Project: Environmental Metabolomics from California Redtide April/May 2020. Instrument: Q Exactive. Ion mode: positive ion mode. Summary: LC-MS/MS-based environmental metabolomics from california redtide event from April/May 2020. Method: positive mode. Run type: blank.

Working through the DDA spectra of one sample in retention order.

{"spectrum": 1, "parent_mz": 372.2380, "rt_seconds": 498, "precursor_charge": "1+", "mass_to_charge": [81.071, 93.071, 95.086, 97.065, 99.045, 107.086, 109.065, 109.101, 111.044, 111.081, 113.060, 119.086, 121.102, 123.081, 123.117, 135.081, 137.060, 137.097, 139.076, 141.091, 151.076, 151.112, 153.091, 155.107, 167.071, 167.107, 169.085, 183.102, 211.133, 273.185, 291.196, 301.180, 319.191, 331.152, 337.201, 372.240], "rel_int": [12, 20, 25, 36, 18, 18, 28, 23, 11, 17, 11, 12, 12, 42, 11, 20, 21, 11, 13, 10, 12, 15, 66, 19, 12, 13, 28, 11, 44, 16, 18, 18, 100, 21, 49, 16], "ann": ["C6H9+", "C7H9+", "C7H11+", "C6H9O+", "C5H7O2+", "C8H11+", "C7H9O+", "C8H13+", "C6H7O2+", "C7H11O+", "C6H9O2+", "C9H11+", "", "", "C9H15+", "C9H11O+", "C8H9O2+", "", "C8H11O2+", "C8H13O2+", "C9H11O2+", "C10H15O+", "C9H13O2+", "C9H15O2+", "C9H11O3+", "C10H15O2+", "", "C10H15O3+ loss of C9H19NO3", "C12H19O3+ loss of C7H15NO3", "", "C18H27O3+ loss of CH7NO3", "C19H25O3+ loss of H9NO3", "C19H27O4+ loss of 2 H2O + NH3", "", "C19H29O5+ loss of H2O + NH3", "C19H34NO6+ precursor"]}
Result: Ion C19H34NO6+, likely [M+NH4]+ of C19H30O6; structure open.

{"spectrum": 2, "parent_mz": 358.1859, "rt_seconds": 500, "precursor_charge": "1+", "mass_to_charge": [95.086, 97.065, 107.049, 109.065, 109.102, 111.081, 113.060, 123.080, 135.080, 137.096, 139.075, 147.081, 149.096, 151.075, 153.091, 155.107, 165.091, 167.034, 167.070, 169.086, 175.075, 177.091, 185.027, 193.086, 195.102, 205.086, 211.096, 221.081, 223.096, 239.091, 241.107, 267.086, 285.097, 302.124, 323.167, 341.179], "rel_int": [18, 22, 6, 4, 13, 5, 5, 11, 6, 8, 6, 4, 4, 4, 4, 17, 12, 4, 4, 4, 10, 8, 4, 23, 11, 6, 7, 82, 100, 22, 21, 34, 50, 3, 18, 4], "ann": ["C7H11+", "C6H9O+", "C7H7O+", "", "C8H13+", "C7H11O+", "C6H9O2+", "", "C9H11O+", "", "C8H11O2+", "C10H11O+", "", "", "C9H13O2+", "C9H15O2+", "C10H13O2+ loss of C7H15NO5", "", "", "", "C11H11O2+ loss of C6H17NO5", "C11H13O2+ loss of C6H15NO5", "", "C11H13O3+ loss of C6H15NO4", "C11H15O3+ loss of C6H13NO4", "", "C11H15O4+ loss of C6H13NO3", "", "C12H15O4+ loss of C5H13NO3", "C12H15O5+ loss of C5H13NO2", "C12H17O5+ loss of C5H11NO2", "", "", "", "", ""]}
Result: Ion C17H28NO7+, likely [M+NH4]+ of C17H24O7; structure open.

{"spectrum": 3, "parent_mz": 362.2171, "rt_seconds": 502, "precursor_charge": "1+", "mass_to_charge": [97.065, 99.044, 115.076, 157.086, 281.174], "rel_int": [28, 100, 10, 23, 2], "ann": ["C6H9O+", "C5H7O2+", "C6H11O2+", "C8H13O3+", ""]}
Result: Ion formula C17H32NO7+; adduct and structure open.
